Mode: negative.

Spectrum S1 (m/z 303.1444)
strong (>30%): 59.0137 [C2H3O2-]
medium (5-30%): 71.0138 [C3H3O2-]
weak (<5%): 101.0243 [C4H5O3-] 203.0820 261.1334 85.0294 113.0246 73.0294 161.0458 227.0828 83.0139 60.0171 96.9602 89.0246
Call: C14H23O7-; most likely C14H24O7 as [M-H]-. No structure assigned. Class: Fatty Acyls. (p = 0.96). Energy setting: 27.5.
Possible structures for C14H24O7 [M-H]- (probability): CCC=CCCOC1OC(COC(C)=O)C(O)C(O)C1O (in silico) (0.15); something else (0.85)

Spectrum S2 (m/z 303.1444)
strong (>30%): 59.0138 [C2H3O2-]
medium (5-30%): 71.0138 [C3H3O2-] 73.0294 [C3H5O2-] 101.0243 [C4H5O3-] 89.0244 [C3H5O3-] 113.0245 [C5H5O3- (loss of C9H18O4)]
weak (<5%): 83.0137 85.0295 96.9603 119.0352 303.1438 [C14H23O7- (precursor)] 185.1181 285.0057 125.0242
Call: C14H23O7-; most likely C14H24O7 as [M-H]-. No structure assigned. Class: Fatty Acyls. (p = 0.97). Energy setting: 27.5.
Possible structures for C14H24O7 [M-H]- (probability): CCC=CCCOC1OC(COC(C)=O)C(O)C(O)C1O (in silico) (0.15); something else (0.85)

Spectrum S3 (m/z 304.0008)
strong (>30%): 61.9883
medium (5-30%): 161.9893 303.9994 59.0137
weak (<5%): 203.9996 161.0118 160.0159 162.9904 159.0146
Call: Unassigned. Energy setting: 27.5.

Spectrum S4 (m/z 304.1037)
strong (>30%): 112.9880 [C4HO4- (loss of C8H17NO4)] 130.0873 [C6H12NO2- (loss of C6H6O6)] 142.9985 [C5H3O5- (loss of C7H15NO3)] 111.0199 173.0089 [C6H5O6- (loss of C6H13NO2)] 110.0360
medium (5-30%): 99.0089 [C4H3O3-] 152.0711 [C8H10NO2- (loss of C4H8O6)] 74.0246 [C2H4NO2-] 274.1405 71.0136 [C3H3O2-] 78.9591 69.9552 59.0137 [C2H3O2-] 260.1260 155.1187 129.1034 186.1251 83.0137 [C4H3O2-] 104.0353 [C3H6NO3-]
weak (<5%): 115.0036 [C4H3O4- (loss of C8H15NO4)] 200.1402
Call: Composition C12H18NO8-; not identified further. Class: Carboxylic acids and derivatives. (p = 0.93). Energy setting: 27.5.

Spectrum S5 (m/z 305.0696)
strong (>30%): 305.0697 [C12H17O7S- (precursor)] 96.9600 [HO4S-]
medium (5-30%): 59.0137 [C2H3O2-] 225.1128 [C12H17O4- (loss of SO3)]
weak (<5%): 79.9573 147.0815 226.1166 248.1127
Call: C12H17O7S-; most likely C12H18O7S as [M-H]-. No structure assigned. (p = 1.00). Energy setting: 27.5.
Possible structures for C12H18O7S [M-H]- (probability): Sulfo jasmonate, O=C(O)CC1CCC(=O)C1CC=CCCOS(=O)(=O)O (0.30); CC(C=CCC1C(=O)CCC1CC(=O)O)OS(=O)(=O)O (0.07); something else (0.63)

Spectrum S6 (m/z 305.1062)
strong (>30%): 96.9600 [HO4S-] 305.1062 [C13H21O6S- (precursor)]
medium (5-30%): 59.0138 [C2H3O2-] 79.9573 225.1130 [C12H17O4- (loss of CH4O2S)]
weak (<5%): 120.9965 147.0814
Call: C13H21O6S-; most likely C13H22O6S as [M-H]-. No structure assigned. (p = 0.98). Energy setting: 27.5.

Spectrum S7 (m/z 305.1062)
strong (>30%): 96.9600 [HO4S-] 305.1059 [C13H21O6S- (precursor)]
weak (<5%): 79.9573 59.0138
Call: C13H21O6S-; most likely C13H22O6S as [M-H]-. No structure assigned. (p = 0.98). Energy setting: 27.5.

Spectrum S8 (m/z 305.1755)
strong (>30%): 305.1757 [C18H25O4- (precursor)] 287.1650 [C18H23O3- (loss of H2O)] 71.0502 [C4H7O-] 59.0137 [C2H3O2-]
medium (5-30%): 95.0502 [C6H7O-] 109.0659 [C7H9O- (loss of C11H16O3)] 189.1287 [C13H17O- (loss of C5H8O3)] 165.0921 [C10H13O2- (loss of C8H12O2)] 243.1762 [C17H23O- (loss of CH2O3)] 249.1495 [C15H21O3- (loss of C3H4O)] 141.0172 205.1600 [C14H21O- (loss of C4H4O3)] 288.1677 121.0660 [C8H9O- (loss of C10H16O3)] 233.1177 168.1393
weak (<5%): 127.0762 [C7H11O2- (loss of C11H14O2)] 61.9882 169.1427 106.0427 93.0344 [C6H5O-] 161.0966 [C11H13O- (loss of C7H12O3)]
Call: C18H25O4-; most likely C18H26O4 as [M-H]-. No structure assigned. (p = 0.98). Energy setting: 27.5.
Possible structures for C18H26O4 [M-H]- (probability): CCC(O)C=CC1C(=O)C=CC1CC=CCCCCC(=O)O (0.09); CCC(=O)C=CC1=C(CCCCCCCC(=O)O)C(=O)CC1 (in silico) (0.05); something else (0.86)

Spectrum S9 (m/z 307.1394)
strong (>30%): 307.1395 [C13H23O8- (precursor)] 145.0869 [C7H13O3- (loss of C6H10O5)] 59.0137 [C2H3O2-]
medium (5-30%): 89.0244 [C3H5O3-] 71.0138 [C3H3O2-] 99.0815 [C6H11O-] 101.0243 [C4H5O3-] 119.0348 [C4H7O4- (loss of C9H16O4)] 113.0244 [C5H5O3- (loss of C8H18O5)] 127.0763 [C7H11O2- (loss of C6H12O6)]
weak (<5%): 85.0295 [C4H5O2-] 96.9598 187.0970 129.0921 146.0903 95.0137 141.0918 58.0058 72.9930 83.0138 87.0088 73.0292
Call: C13H23O8-; most likely C13H24O8 as [M-H]-. No structure assigned. Class: Fatty Acyls. (p = 0.99). Energy setting: 27.5.

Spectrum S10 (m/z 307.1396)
strong (>30%): 307.1395 [C13H23O8- (precursor)] 145.0869 [C7H13O3- (loss of C6H10O5)] 59.0137 [C2H3O2-]
medium (5-30%): 99.0815 [C6H11O-] 89.0244 [C3H5O3-] 71.0138 [C3H3O2-] 101.0243 [C4H5O3-] 98.9558 96.9601 113.0242 [C5H5O3- (loss of C8H18O5)] 119.0347 [C4H7O4- (loss of C9H16O4)] 127.0763 [C7H11O2- (loss of C6H12O6)] 85.0297 [C4H5O2-]
weak (<5%): 133.0688 134.0727 146.0904 141.0918 [C8H13O2- (loss of C5H10O6)] 72.9930 [C2HO3-] 98.9641 135.0649 79.9574 95.0134
Call: Composition C13H23O8-; not identified further. Class: Fatty Acyls. (p = 1.00). Energy setting: 27.5.

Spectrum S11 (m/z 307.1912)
strong (>30%): 307.1912 [C18H27O4- (precursor)] 209.1182 [C12H17O3- (loss of C6H10O)] 151.1127 [C10H15O- (loss of C8H12O3)] 113.0971 [C7H13O- (loss of C11H14O3)] 149.0970 [C10H13O- (loss of C8H14O3)] 289.1805
medium (5-30%): 111.0815 [C7H11O- (loss of C11H16O3)] 193.0870 [C11H13O3- (loss of C7H14O)] 59.0137 [C2H3O2-] 95.0502 [C6H7O-] 113.0608 [C6H9O2- (loss of C12H18O2)] 57.0345 [C3H5O-] 265.1806 [C16H25O3- (loss of C2H2O)] 109.0659 [C7H9O- (loss of C11H18O3)] 71.0140 [C3H3O2-] 165.1281 [C11H17O- (loss of C7H10O3)] 83.0501 [C5H7O-] 211.1335 [C12H19O3- (loss of C6H8O)] 171.1027 [C9H15O3- (loss of C9H12O)] 210.1219 97.0656 [C6H9O-] 79.9573
Call: Composition C18H27O4-; not identified further. (p = 1.00). Energy setting: 27.5.

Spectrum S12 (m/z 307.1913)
strong (>30%): 307.1909 [C18H27O4- (precursor)] 289.1805 [C18H25O3- (loss of H2O)] 154.0068 59.0138 [C2H3O2-] 209.1184 [C12H17O3- (loss of C6H10O)] 245.1908 [C17H25O- (loss of CH2O3)] 71.0139 [C3H3O2-] 263.2013 [C17H27O2- (loss of CO2)] 126.0117 151.1127 [C10H15O- (loss of C8H12O3)]
medium (5-30%): 137.0972 [C9H13O- (loss of C9H14O3)] 103.0400 [C4H7O3-] 191.1444 [C13H19O- (loss of C5H8O3)] 125.0972 [C8H13O- (loss of C10H14O3)] 163.1131 [C11H15O- (loss of C7H12O3)] 185.1181 [C10H17O3- (loss of C8H10O)] 81.0343 [C5H5O-] 265.2173 57.0345 [C3H5O-] 97.0656 [C6H9O-] 96.9602 61.9882
Call: Composition C18H27O4-; not identified further. (p = 1.00). Energy setting: 27.5.

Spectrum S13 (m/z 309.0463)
strong (>30%): 117.0194 [C4H5O4- (loss of C6H8O7)] 59.0137 [C2H3O2-] 73.0295 [C3H5O2-] 117.0558 [C5H9O3- (loss of C5H4O8)]
medium (5-30%): 71.0137 [C3H3O2-] 89.0244 [C3H5O3-] 101.0244 [C4H5O3-] 85.0295 [C4H5O2-] 129.0194 [C5H5O4- (loss of C5H8O7)] 129.0559 [C6H9O3- (loss of C4H4O8)] 191.0556 [C7H11O6- (loss of C3H2O5)] 119.0352 [C4H7O4- (loss of C6H6O7)] 99.0088 [C4H3O3-] 130.0873 113.0243 [C5H5O3- (loss of C5H8O8)] 147.0662 [C6H11O4- (loss of C4H2O7)] 180.0663 130.0508
weak (<5%): 88.0404 88.9881 [C2HO4-] 96.9600 72.9931 [C2HO3-]
Call: C10H13O11-; most likely C10H14O11 as [M-H]-. No structure assigned. (p = 0.91). Energy setting: 27.5.

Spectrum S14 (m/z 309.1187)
strong (>30%): 309.1188 [C12H21O9- (precursor)] 59.0138 [C2H3O2-] 117.0557 [C5H9O3- (loss of C7H12O6)] 130.0873 71.0138 [C3H3O2-] 89.0244 [C3H5O3-]
medium (5-30%): 85.0295 [C4H5O2-] 117.0195 [C4H5O4- (loss of C8H16O5)] 73.0294 [C3H5O2-] 191.0565 [C7H11O6- (loss of C5H10O3)] 129.0194 [C5H5O4- (loss of C7H16O5)] 101.0244 [C4H5O3-] 119.0350 [C4H7O4- (loss of C8H14O5)] 113.0245 [C5H5O3- (loss of C7H16O6)] 130.0510 129.0557 [C6H9O3- (loss of C6H12O6)] 209.0663 [C7H13O7- (loss of C5H8O2)] 99.0086 [C4H3O3-] 128.0355 88.0403 72.9931 [C2HO3-] 179.0557 [C6H11O6- (loss of C6H10O3)]
Call: C12H21O9-; most likely C12H22O9 as [M-H]-. No structure assigned. (p = 0.90). Energy setting: 27.5.

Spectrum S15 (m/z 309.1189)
strong (>30%): 117.0557 [C5H9O3- (loss of C7H12O6)] 309.1187 [C12H21O9- (precursor)] 59.0137 [C2H3O2-]
medium (5-30%): 85.0294 [C4H5O2-] 191.0559 [C7H11O6- (loss of C5H10O3)] 129.0193 [C5H5O4- (loss of C7H16O5)] 71.0138 [C3H3O2-] 97.0294 [C5H5O2-] 99.0087 [C4H3O3-] 73.0294 [C3H5O2-] 57.0344 [C3H5O-]
weak (<5%): 115.0399 [C5H7O3- (loss of C7H14O6)] 72.9929 [C2HO3-] 141.0197 [C6H5O4- (loss of C6H16O5)] 87.0086 83.0137 159.0296 111.0086 69.0344 87.0450 89.0244 113.0244
Call: Composition C12H21O9-; not identified further. (p = 0.97). Energy setting: 27.5.

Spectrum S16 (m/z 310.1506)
strong (>30%): 130.0873 [C6H12NO2- (loss of C6H12O6)] 59.0138 [C2H3O2-] 89.0244 [C3H5O3-] 130.0509 [C5H8NO3- (loss of C7H16O5)] 88.0404 [C3H6NO2-] 71.0138 [C3H3O2-]
medium (5-30%): 116.0717 [C5H10NO2- (loss of C7H14O6)] 101.0245 [C4H5O3-] 113.0245 [C5H5O3- (loss of C7H19NO5)] 131.0460 119.0350 [C4H7O4- (loss of C8H17NO4)] 179.0564 [C6H11O6- (loss of C6H13NO2)] 85.0294 [C4H5O2-] 87.0084 [C3H3O3-] 117.0558 [C5H9O3- (loss of C7H15NO5)] 73.0294 [C3H5O2-] 117.0192 [C4H5O4- (loss of C8H19NO4)]
weak (<5%): 118.0592 128.0352 [C5H6NO3- (loss of C7H18O5)] 149.0452 [C5H9O5- (loss of C7H15NO3)] 99.0086 [C4H3O3-] 161.0453 [C6H9O5- (loss of C6H15NO3)]
Call: Tentative composition C12H24NO8-. (p = 0.83). Energy setting: 27.5.

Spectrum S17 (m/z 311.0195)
strong (>30%): 311.0196 [C16H7O7- (precursor)] 267.0296 157.0294 239.0348 293.0091
medium (5-30%): 211.0399 [C13H7O3- (loss of C3O4)] 223.0401 133.0295 195.0449 [C13H7O2- (loss of C3O5)] 199.0398 225.0187 268.0327 249.0195 167.0499
weak (<5%): 181.0293 193.0292 158.0323 212.0426 240.0380 65.0032 183.0451 209.0240
Call: C16H7O7-; most likely C16H8O7 as [M-H]-. No structure assigned. (p = 0.99). Energy setting: 27.5.
Possible structures for C16H8O7 [M-H]- (probability): O=C(O)c1c(O)cc2oc3oc4ccccc4c3c(=O)c2c1O (in silico) (0.20); O=C(O)c1c(O)c(O)cc2oc3c4ccccc4oc(=O)c3c12 (0.04); something else (0.76)

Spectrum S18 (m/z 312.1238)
strong (>30%): 312.1237 [C18H18NO4- (precursor)] 148.0529 [C9H8O2-•] 178.0508 [C9H8NO3- (loss of C9H10O)]
medium (5-30%): 135.0452 [C8H7O2- (loss of C10H11NO2)] 190.0508 [C10H8NO3- (piece *NC(=O)C=Cc1ccc(O)c(OC)c1)] 297.1000 176.0350 [C9H6NO3- (loss of C9H12O)] 147.0450 [C9H7O2- (piece *C=Cc1ccc(O)c(OC)c1)]
weak (<5%): 149.0562 134.0373 133.0532 179.0542 177.0427 253.0874 [C16H13O3- (loss of C2H5NO)] 191.0547 298.1045 119.0503 [C8H7O- (piece *CCc1ccc(O)cc1)] 150.0322 137.0243 161.0243 [C9H5O3- (loss of C9H13NO)]
Call: [M-H]-, C18H19NO4, COc1cc(C=CC(=O)NCCc2ccc(O)cc2)ccc1O, feruloyltyramine [level 2]. Compound class: Benzenoids / Phenols. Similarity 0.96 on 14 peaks. Energy setting: 27.5.

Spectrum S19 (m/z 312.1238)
strong (>30%): 312.1237 [C18H18NO4- (precursor)] 148.0529 [C9H8O2-•] 178.0508 [C9H8NO3- (loss of C9H10O)]
medium (5-30%): 135.0451 [C8H7O2- (loss of C10H11NO2)] 190.0507 [C10H8NO3- (piece *NC(=O)C=Cc1ccc(O)c(OC)c1)] 297.1002 147.0452 [C9H7O2- (piece *C=Cc1ccc(O)c(OC)c1)] 176.0351 [C9H6NO3- (loss of C9H12O)] 134.0373
weak (<5%): 149.0561 177.0433 133.0529 179.0532 253.0871 [C16H13O3- (loss of C2H5NO)] 298.1039 191.0547 150.0320 161.0244 [C9H5O3- (loss of C9H13NO)] 124.0167 133.0297 [C8H5O2- (loss of C10H13NO2)] 136.0398 136.0485
Call: Putatively feruloyltyramine (C18H19NO4, [M-H]-): COc1cc(C=CC(=O)NCCc2ccc(O)cc2)ccc1O A positional isomer or stereoisomer could give the same spectrum. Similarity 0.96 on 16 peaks. Energy setting: 27.5.

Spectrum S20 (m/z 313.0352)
strong (>30%): 313.0351 [C16H9O7- (precursor)]
medium (5-30%): 178.9985 65.0032 [C4HO-] 133.0294 [C8H5O2- (loss of C8H4O5)] 285.0400 107.0138 201.0192 151.0035 123.0087
weak (<5%): 157.0293 67.0189 [C4H3O-] 199.0398 [C12H7O3- (loss of C4H2O4)] 255.0302 68.9981 [C3HO2-] 176.9826 239.0350 111.0085 [C5H3O3-] 211.0399 [C13H7O3- (loss of C3H2O4)] 83.0137 [C4H3O2-] 91.0189 95.0138 [C5H3O2-] 283.0251
Call: Composition C16H9O7-; not identified further. (p = 1.00). Energy setting: 27.5.

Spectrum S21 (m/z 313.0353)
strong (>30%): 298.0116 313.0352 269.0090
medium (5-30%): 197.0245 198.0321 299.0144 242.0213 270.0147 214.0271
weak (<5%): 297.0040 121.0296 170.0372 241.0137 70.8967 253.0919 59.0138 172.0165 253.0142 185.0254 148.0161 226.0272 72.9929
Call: Tentative: Wedelolactone (C16H10O7, [M-H]-), COc1cc(O)c2c(c1)oc(=O)c1c3cc(O)c(O)cc3oc21, or a close isomer. (Phenylpropanoids and polyketides / Isoflavonoids). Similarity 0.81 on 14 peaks. Energy setting: 27.5.

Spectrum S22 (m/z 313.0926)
strong (>30%): 121.0295 [C7H5O2- (loss of C7H12O6)]
medium (5-30%): 313.0930 [C14H17O8- (precursor)] 191.0559 [C7H11O6- (loss of C7H6O2)] 129.0193 [C5H5O4- (loss of C9H12O4)] 85.0294 [C4H5O2-] 181.0329 71.0137 [C3H3O2-] 166.0091 97.0295 [C5H5O2-]
weak (<5%): 127.0514 57.0344 [C3H5O-] 99.0087 [C4H3O3-] 122.0325 72.9930 [C2HO3-] 185.0564 115.0401 141.0673 165.0012 69.0345 141.0192 87.0452 83.0139
Call: C14H17O8-; most likely C14H18O8 as [M-H]-. No structure assigned. (p = 0.99). Energy setting: 27.5.

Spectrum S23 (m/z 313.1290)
strong (>30%): 75.0086 [C2H3O3-] 313.1289 [C15H21O7- (precursor)]
medium (5-30%): 72.9930 [C2HO3-]
weak (<5%): 207.1021 179.0707 139.0763 137.0607 76.0121 109.0294 237.1127 59.0137 136.0527 57.0344 70.9996 108.0214
Call: C15H21O7-; most likely C15H22O7 as [M-H]-. No structure assigned. (p = 0.73). Energy setting: 27.5.

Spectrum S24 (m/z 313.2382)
strong (>30%): 313.2382 [C18H33O4- (precursor)] 183.1387 [C11H19O2- (loss of C7H14O2)]
medium (5-30%): 129.0921 [C7H13O2- (loss of C11H20O2)] 99.0814 [C6H11O-] 295.2274
weak (<5%): 253.0925 277.2164 195.1397 [C12H19O2- (loss of C6H14O2)] 59.0138 127.0764 [C7H11O2- (loss of C11H22O2)] 58.0058 101.0244 296.2303 111.0811 184.1425 274.9137 88.1158
Call: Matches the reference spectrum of FA 18:1;O2: C18H34O4, ion [M-H]-. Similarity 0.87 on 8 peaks. Energy setting: 27.5.

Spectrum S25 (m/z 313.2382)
strong (>30%): 313.2382 [C18H33O4- (precursor)] 201.1131 [C10H17O4- (loss of C8H16)]
medium (5-30%): 127.1128 [C8H15O- (loss of C10H18O3)] 171.1026 [C9H15O3- (loss of C9H18O)] 125.0972 [C8H13O- (loss of C10H20O3)] 277.2170 [C18H29O2- (loss of 2 H2O)]
weak (<5%): 295.2283 [C18H31O3- (loss of H2O)] 155.1078 [C9H15O2- (loss of C9H18O2)] 202.1163 199.0964 165.0922 [C10H13O2- (loss of C8H20O2)] 137.0971 183.1018 58.0060 153.0915 57.0343 157.1233 [C9H17O2- (loss of C9H16O2)] 94.8894 95.9172 98.0837 131.9400 206.8338
Call: C18H34O4, seen as [M-H]-: FA 18:1;O2. Only the carbons, unsaturation and extra oxygens of the chain are known. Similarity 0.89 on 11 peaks. Energy setting: 27.5.

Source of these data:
Study organism: Bassia scoparia
Mass spectrometer: Q Exactive
Dataset: Reference metabolome of Bassia scoparia, several tissues, redundant spectra removed
